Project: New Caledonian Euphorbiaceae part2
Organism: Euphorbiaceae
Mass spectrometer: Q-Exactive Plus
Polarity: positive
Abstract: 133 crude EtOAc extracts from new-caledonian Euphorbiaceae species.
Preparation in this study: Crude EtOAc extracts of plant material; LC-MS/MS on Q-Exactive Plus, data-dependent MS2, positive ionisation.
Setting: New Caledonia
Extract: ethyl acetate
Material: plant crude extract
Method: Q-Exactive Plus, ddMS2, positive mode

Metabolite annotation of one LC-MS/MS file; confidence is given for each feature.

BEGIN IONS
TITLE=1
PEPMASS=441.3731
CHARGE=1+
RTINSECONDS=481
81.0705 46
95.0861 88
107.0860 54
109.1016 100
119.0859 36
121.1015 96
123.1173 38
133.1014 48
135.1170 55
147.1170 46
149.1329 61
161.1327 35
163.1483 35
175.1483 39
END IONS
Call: C30H48O2, seen as [M+H]+. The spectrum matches 22-Hydoxy-2-hopen-1-one, CC(C)(O)C1CCC2(C)C1CCC1(C)C2CCC2C3(C)C(=O)C=CC(C)(C)C3CCC21C (MSI level 2).
Assigned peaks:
  119.0859 = C9H11+
  109.1016 = C8H13+
  107.0860 = C8H11+
  95.0861 = C7H11+
  81.0705 = C6H9+

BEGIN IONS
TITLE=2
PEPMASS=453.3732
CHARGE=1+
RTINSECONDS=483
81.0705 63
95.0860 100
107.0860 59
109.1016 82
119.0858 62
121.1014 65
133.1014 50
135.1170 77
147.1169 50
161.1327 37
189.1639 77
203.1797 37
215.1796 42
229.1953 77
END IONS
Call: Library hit: Katonic acid methyl ester; C31H50O3; [M+H-H2O]+; C12(C)CCC(C)(C(=O)OC)CC1C1=CCC3C4(C)CCC(O)C(C)(C)C4CCC3(C)C1(C)CC2. Regioisomers cannot be ruled out by MS2.
Assigned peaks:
  215.1796 = C16H23+
  203.1797 = C15H23+
  189.1639 = C14H21+
  119.0858 = C9H11+
  109.1016 = C8H13+
  107.0860 = C8H11+
  95.0860 = C7H11+
  81.0705 = C6H9+

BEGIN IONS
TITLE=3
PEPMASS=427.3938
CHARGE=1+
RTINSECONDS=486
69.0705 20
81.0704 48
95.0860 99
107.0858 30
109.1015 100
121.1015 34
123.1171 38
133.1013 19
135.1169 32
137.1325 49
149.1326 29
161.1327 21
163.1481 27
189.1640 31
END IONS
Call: C30H50O, [M+H]+: lanosterol or an isomer (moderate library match). CC(C)=CCCC(C)C1CCC2(C)C3=C(CCC12C)C1(C)CCC(O)C(C)(C)C1CC3.
Assigned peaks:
  137.1325 = C10H17+
  109.1015 = C8H13+
  107.0858 = C8H11+
  95.0860 = C7H11+
  81.0704 = C6H9+
  69.0705 = C5H9+

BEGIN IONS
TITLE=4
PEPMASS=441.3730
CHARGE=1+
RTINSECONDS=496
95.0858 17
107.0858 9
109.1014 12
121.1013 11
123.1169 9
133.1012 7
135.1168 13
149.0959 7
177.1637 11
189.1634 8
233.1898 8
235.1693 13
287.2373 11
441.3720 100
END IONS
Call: C30H48O2, seen as [M+H]+. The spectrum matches 11-oxo-alpha-amyrin, CC1CCC2(C)CCC3(C)C(=CC(=O)C4C5(C)CCC(O)C(C)(C)C5CCC43C)C2C1C (MSI level 2). Stereochemistry is not determined.
Assigned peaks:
  441.3720 = C30H49O2+ (precursor)
  287.2373 = C20H31O+
  235.1693 = C15H23O2+
  233.1898 = C16H25O+
  189.1634 = C14H21+
  177.1637 = C13H21+
  149.0959 = C10H13O+
  109.1014 = C8H13+
  107.0858 = C8H11+
  95.0858 = C7H11+

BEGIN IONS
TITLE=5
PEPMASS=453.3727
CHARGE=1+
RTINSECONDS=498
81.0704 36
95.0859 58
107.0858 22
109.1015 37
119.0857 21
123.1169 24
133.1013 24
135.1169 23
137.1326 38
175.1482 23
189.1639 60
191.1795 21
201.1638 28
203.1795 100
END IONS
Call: [M+H-H2O]+, C31H50O3, COC(=O)C1(C)CCC2(C)CCC3(C)C(=CCC4C5(C)CCC(O)C(C)(C)C5CCC43C)C2C1, Katonic acid methyl ester [level 2].
Assigned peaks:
  203.1795 = C15H23+
  191.1795 = C14H23+
  189.1639 = C14H21+
  137.1326 = C10H17+
  119.0857 = C9H11+
  109.1015 = C8H13+
  107.0858 = C8H11+
  95.0859 = C7H11+
  81.0704 = C6H9+

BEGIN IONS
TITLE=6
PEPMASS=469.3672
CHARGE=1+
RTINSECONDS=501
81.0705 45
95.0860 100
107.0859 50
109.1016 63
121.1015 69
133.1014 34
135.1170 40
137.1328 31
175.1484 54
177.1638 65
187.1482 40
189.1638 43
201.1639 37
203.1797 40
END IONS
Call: Level 2: methyl betulonate | C31H48O3 | [M+H]+ | C=C(C)C1CCC2(C(=O)OC)CCC3(C)C(CCC4C5(C)CCC(=O)C(C)(C)C5CCC43C)C12 A positional isomer or stereoisomer could give the same spectrum.
Assigned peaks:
  203.1797 = C15H23+
  189.1638 = C14H21+
  177.1638 = C13H21+
  137.1328 = C10H17+
  109.1016 = C8H13+
  107.0859 = C8H11+
  95.0860 = C7H11+
  81.0705 = C6H9+

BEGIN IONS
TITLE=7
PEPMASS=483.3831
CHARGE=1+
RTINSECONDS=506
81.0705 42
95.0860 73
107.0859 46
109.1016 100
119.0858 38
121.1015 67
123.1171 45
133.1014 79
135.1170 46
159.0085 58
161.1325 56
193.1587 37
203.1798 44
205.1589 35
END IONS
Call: Level 3: C32H50O3 | [M+H]+ | C=C(C)C1CCC2(COC(C)=O)CCC3(C)C(CCC4C5(C)CCC(=O)C(C)(C)C5CCC43C)C12 or isomer.
Assigned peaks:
  203.1798 = C15H23+
  119.0858 = C9H11+
  109.1016 = C8H13+
  107.0859 = C8H11+
  95.0860 = C7H11+
  81.0705 = C6H9+

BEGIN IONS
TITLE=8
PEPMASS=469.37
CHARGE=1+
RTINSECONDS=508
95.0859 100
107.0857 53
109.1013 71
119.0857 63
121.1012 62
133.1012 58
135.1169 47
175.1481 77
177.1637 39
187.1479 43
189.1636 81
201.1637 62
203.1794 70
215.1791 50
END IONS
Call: Level 3: C31H48O3 | [M+H]+ | methyl betulonate or isomer | C=C(C)C1CCC2(C(=O)OC)CCC3(C)C(CCC4C5(C)CCC(=O)C(C)(C)C5CCC43C)C12.
Assigned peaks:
  215.1791 = C16H23+
  203.1794 = C15H23+
  189.1636 = C14H21+
  177.1637 = C13H21+
  119.0857 = C9H11+
  109.1013 = C8H13+
  107.0857 = C8H11+
  95.0859 = C7H11+

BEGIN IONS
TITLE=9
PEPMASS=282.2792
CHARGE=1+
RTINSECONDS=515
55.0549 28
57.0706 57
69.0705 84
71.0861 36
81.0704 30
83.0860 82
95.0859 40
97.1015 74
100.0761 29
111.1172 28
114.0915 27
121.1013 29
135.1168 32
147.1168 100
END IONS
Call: Formula C18H35NO ([M+H]+), rings plus double bonds: 2. No structure assigned.
Assigned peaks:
  114.0915 = C6H12NO+
  111.1172 = C8H15+
  100.0761 = C5H10NO+
  97.1015 = C7H13+
  95.0859 = C7H11+
  83.0860 = C6H11+
  81.0704 = C6H9+
  71.0861 = C5H11+
  69.0705 = C5H9+
  57.0706 = C4H9+
  55.0549 = C4H7+

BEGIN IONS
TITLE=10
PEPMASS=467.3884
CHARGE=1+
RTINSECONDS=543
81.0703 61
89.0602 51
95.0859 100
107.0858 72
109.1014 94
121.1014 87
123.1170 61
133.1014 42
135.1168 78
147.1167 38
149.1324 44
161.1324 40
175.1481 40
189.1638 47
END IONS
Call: 4,5,9,9,13,20,20-heptamethyl-24-oxahexacyclo[17.3.2.0<1,18>.0<4,17>.0<5,14>.0< 8,13>]tetracos-10-yl acetate, C32H52O3, [M+H-H2O]+, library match (level 2). SMILES CC(=O)OC1CCC2(C)C(CCC3(C)C2CCC2C4C5OCC4(CCC5(C)C)CCC23C)C1(C)C A positional isomer or stereoisomer could give the same spectrum.
Assigned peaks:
  189.1638 = C14H21+
  109.1014 = C8H13+
  107.0858 = C8H11+
  95.0859 = C7H11+
  81.0703 = C6H9+
